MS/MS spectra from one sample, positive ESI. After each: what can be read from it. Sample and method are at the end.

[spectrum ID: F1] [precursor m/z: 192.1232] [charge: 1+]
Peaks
60.045 / 23 "C2H6NO+"; 74.061 / 100 "C3H8NO+"; 84.045 / 20 "C4H6NO+"; 86.061 / 11 "C4H8NO+"; 98.060 / 28 "C5H8NO+";
99.044 / 46 "C5H7O2+"; 100.076 / 11 "C5H10NO+"; 101.084 / 12; 104.071 / 13 "C4H10NO2+"; 118.086 / 93 "C5H12NO2+";
142.086 / 14 "C7H12NO2+"; 160.097 / 65 "C7H14NO3+"; 174.092 / 11; 192.121 / 39 "C8H18NO4+ precursor"
Interpretation: The ion is C8H18NO4+. RT = 0.8 min.
Ranked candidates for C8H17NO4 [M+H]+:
  5-amino-4,6-dimethoxy-2-methyloxan-3-ol, COC1OC(C)C(O)C(OC)C1N 9%
  4-amino-2-methoxy-4,6-dimethyloxane-3,5-diol, COC1OC(C)C(O)C(C)(N)C1O (in silico) 7%
  5-amino-2,3-dimethoxy-6-methyloxan-4-ol, COC1OC(C)C(N)C(O)C1OC 6%
  2-methoxy-6-methyl-4-(methylamino)oxane-3,5-diol, CNC1C(O)C(C)OC(OC)C1O (in silico) 3%
  none of these 75%

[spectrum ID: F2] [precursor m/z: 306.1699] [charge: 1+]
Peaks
74.097 / 7 "C4H12N+"; 96.081 / 5 "C6H10N+"; 152.071 / 2 "C8H10NO2+"; 212.143 / 4 "C15H18N+"; 244.133 / 2 "C15H18NO2+";
260.091 / 3; 261.123 / 3; 270.148 / 2; 274.144 / 4 "C16H20NO3+"; 278.104 / 2;
288.092 / 2; 288.129 / 2; 289.156 / 2; 306.170 / 100 "C17H24NO4+ precursor"
Interpretation: The ion is C17H24NO4+. RT = 1.5 min

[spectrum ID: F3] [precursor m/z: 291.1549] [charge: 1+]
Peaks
82.066 / 24 "C5H8N+"; 109.076 / 13 "C6H9N2+"; 110.060 / 100 "C6H8NO+"; 127.087 / 38 "C6H11N2O+"; 151.086 / 22 "C8H11N2O+";
152.071 / 40 "C8H10NO2+"; 169.097 / 31 "C8H13N2O2+"; 181.097 / 16 "C9H13N2O2+"; 199.108 / 58 "C9H15N2O3+"; 241.119 / 44 "C11H17N2O4+";
245.127 / 16; 259.129 / 23 "C11H19N2O5+"; 273.083 / 14; 273.123 / 23
Interpretation: C12H23N2O6+; most likely C12H22N2O6 as [M+H]+. No structure assigned. RT = 1.8 min

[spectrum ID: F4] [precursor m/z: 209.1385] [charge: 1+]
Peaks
59.050 / 22 "C3H7O+"; 89.060 / 100 "C4H9O2+"; 93.071 / 4; 107.071 / 6 "C4H11O3+"; 107.086 / 4 "C8H11+";
133.086 / 13 "C6H13O3+"; 135.081 / 6; 149.059 / 4; 150.091 / 4; 151.097 / 16 "C6H15O4+";
163.075 / 5; 163.123 / 6; 181.098 / 4; 191.118 / 10
Interpretation: C9H21O5+; most likely C9H20O5 as [M+H]+. No structure assigned. RT = 1.8 min.
Ranked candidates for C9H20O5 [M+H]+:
  2-[2-[2-(2-hydroxyethoxy)ethoxy]ethoxy]propan-1-ol, CC(CO)OCCOCCOCCO (in silico) 5%
  1-[2-[2-(2-hydroxyethoxy)ethoxy]ethoxy]propan-1-ol, CCC(O)OCCOCCOCCO 5%
  3-[2-[2-(2-hydroxyethoxy)ethoxy]ethoxy]propan-1-ol, OCCCOCCOCCOCCO (in silico) 3%
  none of these 87%

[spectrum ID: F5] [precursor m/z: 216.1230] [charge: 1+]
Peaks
59.050 / 81 "C3H7O+"; 87.081 / 14 "C5H11O+"; 97.065 / 12 "C6H9O+"; 98.060 / 17 "C5H8NO+"; 100.076 / 100 "C5H10NO+";
110.060 / 13 "C6H8NO+"; 112.076 / 14 "C6H10NO+"; 113.060 / 17 "C6H9O2+"; 124.076 / 21 "C7H10NO+"; 125.060 / 27 "C7H9O2+";
139.076 / 21 "C8H11O2+"; 142.086 / 22 "C7H12NO2+"; 156.102 / 28 "C8H14NO2+"; 157.086 / 34 "C8H13O3+"
Interpretation: C10H18NO4+; most likely C10H17NO4 as [M+H]+. No structure assigned. RT = 1.9 min

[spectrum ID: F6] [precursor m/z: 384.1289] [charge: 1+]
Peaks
57.071 / 6 "C4H9+"; 74.097 / 100 "C4H12N+"; 192.064 / 5; 274.108 / 5 "C15H16NO4+"; 278.103 / 6 "C14H16NO5+";
292.082 / 5 "C14H14NO6+"; 292.116 / 5; 303.124 / 6; 320.115 / 9 "C16H18NO6+"; 321.096 / 5;
324.109 / 6 "C15H18NO7+"; 338.122 / 7; 348.109 / 7 "C17H18NO7+"; 366.118 / 8 "C17H20NO8+"
Interpretation: Ion formula probably C17H22NO9+. RT = 2.3 min

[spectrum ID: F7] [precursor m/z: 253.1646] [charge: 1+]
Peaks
59.050 / 19 "C3H7O+"; 89.060 / 100 "C4H9O2+"; 107.086 / 8 "C8H11+"; 124.076 / 7; 133.086 / 26 "C6H13O3+";
137.096 / 11 "C9H13O+"; 147.080 / 9; 161.096 / 7; 189.090 / 8; 208.097 / 14;
220.157 / 11; 221.092 / 9; 235.107 / 17; 236.092 / 7
Interpretation: C11H25O6+; most likely C11H24O6 as [M+H]+. No structure assigned. Likely class: Organooxygen compounds. RT = 2.3 min.
Ranked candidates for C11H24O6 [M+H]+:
  CC(CO)OCCOCCOCCOCCO (in silico) 7%
  OCCCOCCOCCOCCOCCO (in silico) 3%
  none of these 90%

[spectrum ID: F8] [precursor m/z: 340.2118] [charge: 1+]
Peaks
74.097 / 19 "C4H12N+"; 96.081 / 2 "C6H10N+"; 124.076 / 2 "C7H10NO+"; 164.108 / 3 "C10H14NO+"; 220.098 / 2;
222.149 / 3 "C13H20NO2+"; 264.160 / 12 "C15H22NO3+"; 276.089 / 4; 282.170 / 9 "C15H24NO4+"; 294.100 / 2;
322.094 / 3; 322.130 / 4; 322.201 / 3; 340.213 / 100 "C18H30NO5+ precursor"
Interpretation: Ion formula probably C18H30NO5+. RT = 2.4 min

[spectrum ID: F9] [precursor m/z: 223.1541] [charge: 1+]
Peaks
57.034 / 8 "C3H5O+"; 59.050 / 100 "C3H7O+"; 89.060 / 21 "C4H9O2+"; 107.071 / 9 "C4H11O3+"; 107.086 / 4 "C8H11+";
117.091 / 5 "C6H13O2+"; 121.101 / 4; 135.080 / 4 "C9H11O+"; 135.117 / 4; 149.096 / 4;
163.112 / 28; 177.091 / 4; 177.126 / 7; 205.120 / 9
Interpretation: C10H23O5+; most likely C10H22O5 as [M+H]+. No structure assigned. RT = 2.4 min

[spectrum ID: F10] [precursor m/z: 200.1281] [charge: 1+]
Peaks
55.935 / 8; 62.061 / 8 "C2H8NO+"; 74.097 / 9 "C4H12N+"; 98.060 / 10 "C5H8NO+"; 110.097 / 11 "C7H12N+";
126.055 / 20 "C6H8NO2+"; 128.951 / 15; 139.075 / 14 "C8H11O2+"; 140.070 / 13 "C7H10NO2+"; 146.961 / 12;
153.956 / 8; 158.081 / 18 "C7H12NO3+"; 182.118 / 100 "C10H16NO2+"; 200.127 / 63 "C10H18NO3+ precursor"
Interpretation: The ion is C10H18NO3+. RT = 2.5 min.
Ranked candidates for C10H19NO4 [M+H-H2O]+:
  O=C(O)CCCCCCC(=O)NCCO (in silico) 8%
  NCCOC(=O)CCCCCCC(=O)O (in silico) 3%
  none of these 89%

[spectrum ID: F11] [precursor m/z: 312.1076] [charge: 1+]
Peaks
74.097 / 100 "C4H12N+"; 138.091 / 41 "C8H12NO+"; 164.070 / 32 "C9H10NO2+"; 164.107 / 22 "C10H14NO+"; 177.090 / 20;
192.102 / 23 "C11H14NO2+"; 204.102 / 17 "C12H14NO2+"; 220.097 / 26 "C12H14NO3+"; 220.206 / 26; 248.091 / 34;
266.103 / 37 "C13H16NO5+"; 276.087 / 17 "C14H14NO5+"; 294.097 / 83 "C14H16NO6+"; 294.134 / 28
Interpretation: C14H18NO7+; most likely C14H17NO7 as [M+H]+. No structure assigned. RT = 2.6 min

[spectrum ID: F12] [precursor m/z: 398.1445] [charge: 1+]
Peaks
57.070 / 11 "C4H9+"; 74.097 / 100 "C4H12N+"; 217.087 / 3; 218.030 / 17 "C7H8NO7+"; 292.083 / 3;
292.117 / 4; 299.089 / 4; 317.103 / 3; 320.113 / 4; 362.123 / 4;
363.107 / 4; 380.090 / 3; 380.137 / 3; 398.143 / 4 "C18H24NO9+ precursor"
Interpretation: The ion is C18H24NO9+. This ion alone may not settle the call. RT = 2.7 min

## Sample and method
Source given for the study: environmental samples
Mass spectrometer: Q Exactive
Preparation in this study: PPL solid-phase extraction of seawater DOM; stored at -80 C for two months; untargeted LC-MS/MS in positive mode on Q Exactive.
Setting: CTD cast seawater
Material: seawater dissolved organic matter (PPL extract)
Method: LC-MS/MS positive mode, Q Exactive
Data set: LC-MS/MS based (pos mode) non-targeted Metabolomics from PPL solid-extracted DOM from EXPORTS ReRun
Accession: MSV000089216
